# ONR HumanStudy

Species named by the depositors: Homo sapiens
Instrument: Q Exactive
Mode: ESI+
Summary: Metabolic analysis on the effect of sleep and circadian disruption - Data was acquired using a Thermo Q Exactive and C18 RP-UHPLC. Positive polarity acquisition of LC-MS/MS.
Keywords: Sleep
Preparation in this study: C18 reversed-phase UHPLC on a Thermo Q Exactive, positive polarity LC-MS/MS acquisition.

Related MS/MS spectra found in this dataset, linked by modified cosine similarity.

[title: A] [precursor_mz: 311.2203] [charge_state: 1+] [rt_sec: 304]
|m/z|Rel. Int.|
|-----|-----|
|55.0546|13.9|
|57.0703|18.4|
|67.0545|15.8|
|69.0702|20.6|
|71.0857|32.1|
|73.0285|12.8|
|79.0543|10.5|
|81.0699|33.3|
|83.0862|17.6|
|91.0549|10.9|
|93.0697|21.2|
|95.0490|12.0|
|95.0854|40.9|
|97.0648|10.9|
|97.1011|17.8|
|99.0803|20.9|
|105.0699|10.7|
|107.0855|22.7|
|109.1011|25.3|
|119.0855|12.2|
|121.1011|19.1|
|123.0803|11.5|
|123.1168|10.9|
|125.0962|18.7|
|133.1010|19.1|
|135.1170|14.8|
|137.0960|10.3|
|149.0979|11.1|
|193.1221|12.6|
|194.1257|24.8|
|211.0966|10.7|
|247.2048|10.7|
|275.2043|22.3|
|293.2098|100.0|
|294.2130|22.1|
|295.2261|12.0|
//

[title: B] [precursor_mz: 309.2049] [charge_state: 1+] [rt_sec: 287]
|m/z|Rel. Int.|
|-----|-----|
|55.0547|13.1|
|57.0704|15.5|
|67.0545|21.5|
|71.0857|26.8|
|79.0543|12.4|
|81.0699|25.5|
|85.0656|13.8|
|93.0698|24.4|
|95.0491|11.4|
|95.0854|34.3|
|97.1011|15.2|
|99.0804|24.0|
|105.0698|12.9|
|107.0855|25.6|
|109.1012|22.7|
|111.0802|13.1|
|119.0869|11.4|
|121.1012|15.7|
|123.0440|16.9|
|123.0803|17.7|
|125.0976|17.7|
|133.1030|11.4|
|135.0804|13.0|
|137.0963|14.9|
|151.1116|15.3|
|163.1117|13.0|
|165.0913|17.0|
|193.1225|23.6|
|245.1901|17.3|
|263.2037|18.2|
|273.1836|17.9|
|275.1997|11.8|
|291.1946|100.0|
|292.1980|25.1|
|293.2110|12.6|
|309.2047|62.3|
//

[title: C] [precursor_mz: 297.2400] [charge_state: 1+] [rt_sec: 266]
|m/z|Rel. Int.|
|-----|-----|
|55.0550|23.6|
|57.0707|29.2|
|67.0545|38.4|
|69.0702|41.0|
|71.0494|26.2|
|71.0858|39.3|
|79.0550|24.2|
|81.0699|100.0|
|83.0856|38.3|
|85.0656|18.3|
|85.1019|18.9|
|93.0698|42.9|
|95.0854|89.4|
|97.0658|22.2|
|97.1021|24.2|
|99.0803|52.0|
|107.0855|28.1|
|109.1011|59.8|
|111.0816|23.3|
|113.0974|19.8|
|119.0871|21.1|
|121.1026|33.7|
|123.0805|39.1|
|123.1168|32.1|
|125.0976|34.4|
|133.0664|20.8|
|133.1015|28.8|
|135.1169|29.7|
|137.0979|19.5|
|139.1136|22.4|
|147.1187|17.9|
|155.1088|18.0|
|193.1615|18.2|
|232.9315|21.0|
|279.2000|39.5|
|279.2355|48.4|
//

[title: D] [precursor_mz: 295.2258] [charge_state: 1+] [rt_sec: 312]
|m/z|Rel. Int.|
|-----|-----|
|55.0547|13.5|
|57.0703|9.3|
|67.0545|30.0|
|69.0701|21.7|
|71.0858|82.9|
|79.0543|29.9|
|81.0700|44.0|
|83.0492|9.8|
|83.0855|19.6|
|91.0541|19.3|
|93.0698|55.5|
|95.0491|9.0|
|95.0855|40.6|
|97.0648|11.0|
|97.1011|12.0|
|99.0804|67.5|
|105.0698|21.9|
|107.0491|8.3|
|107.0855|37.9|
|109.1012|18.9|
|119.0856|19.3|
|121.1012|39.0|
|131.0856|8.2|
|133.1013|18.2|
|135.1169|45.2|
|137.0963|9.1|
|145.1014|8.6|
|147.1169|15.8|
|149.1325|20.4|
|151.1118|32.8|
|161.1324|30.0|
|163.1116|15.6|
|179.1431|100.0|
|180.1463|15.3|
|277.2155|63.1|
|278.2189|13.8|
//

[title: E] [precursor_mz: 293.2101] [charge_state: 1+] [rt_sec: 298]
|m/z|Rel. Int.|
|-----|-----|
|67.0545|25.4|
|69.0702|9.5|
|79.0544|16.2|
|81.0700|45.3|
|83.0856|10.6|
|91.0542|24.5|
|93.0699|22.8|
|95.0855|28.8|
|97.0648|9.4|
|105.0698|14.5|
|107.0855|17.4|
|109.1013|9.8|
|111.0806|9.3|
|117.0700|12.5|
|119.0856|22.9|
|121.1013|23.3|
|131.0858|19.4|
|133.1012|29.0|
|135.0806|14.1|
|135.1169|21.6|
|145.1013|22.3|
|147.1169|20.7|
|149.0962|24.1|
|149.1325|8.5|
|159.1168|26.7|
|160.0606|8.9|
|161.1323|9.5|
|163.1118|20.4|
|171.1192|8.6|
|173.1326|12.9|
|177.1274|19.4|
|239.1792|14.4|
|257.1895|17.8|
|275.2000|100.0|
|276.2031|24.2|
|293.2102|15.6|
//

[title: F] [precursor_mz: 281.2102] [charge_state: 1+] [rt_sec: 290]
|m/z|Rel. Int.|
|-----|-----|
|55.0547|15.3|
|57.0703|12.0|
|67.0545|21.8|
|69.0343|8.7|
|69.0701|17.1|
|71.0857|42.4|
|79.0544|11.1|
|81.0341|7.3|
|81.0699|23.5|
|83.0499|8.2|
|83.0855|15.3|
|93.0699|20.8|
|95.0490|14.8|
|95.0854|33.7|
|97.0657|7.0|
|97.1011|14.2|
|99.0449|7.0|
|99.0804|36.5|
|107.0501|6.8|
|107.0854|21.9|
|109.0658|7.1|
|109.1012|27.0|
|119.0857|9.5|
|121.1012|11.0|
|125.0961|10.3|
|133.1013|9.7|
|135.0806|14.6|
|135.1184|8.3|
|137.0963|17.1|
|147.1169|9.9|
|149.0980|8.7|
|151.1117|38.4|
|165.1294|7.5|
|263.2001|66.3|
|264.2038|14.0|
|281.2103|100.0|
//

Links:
D = F +CH2 (14.0156)
D = E +H2 (2.0158)
A = F +CH2O (30.0101)
C = F +CH4 (16.0298)
B = F +CO (27.9947)

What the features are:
D: FA 18:3;O, C18H30O3, [M+H]+ (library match).
F: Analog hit: FA 18:3;O | [M+H]+ | delta -14.0157 | -CH2. Likely C17H28O3, observed as [M+H]+. Likely change: one CH2 fewer (demethylated form or lower homolog). Treat the relationship as a lead only.
E: C18H29O3+; most likely C18H28O3 as [M+H]+. No structure assigned.
A: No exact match. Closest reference: 8-hydroxy-8-(3-octyloxiran-2-yl)octanoic acid, CCCCCCCCC1OC1C(O)CCCCCCC(=O)O ([M+H-H2O]+ 297.2424), shifted by +13.9793 (+O -H2). That gives C18H31O4+. The link is tentative.
C: Assigned ions: 109.1011 C8H13+, 99.0803 C6H11O+, 95.0854 C7H11+, 81.0699 C6H9+. Ion formula C18H33O3+; adduct and structure open.
B: Level 3: related to FA 18:3;O, with +O -H2 (+13.9793 Da). Likely C18H28O4, observed as [M+H]+. The scaffold is a hypothesis.
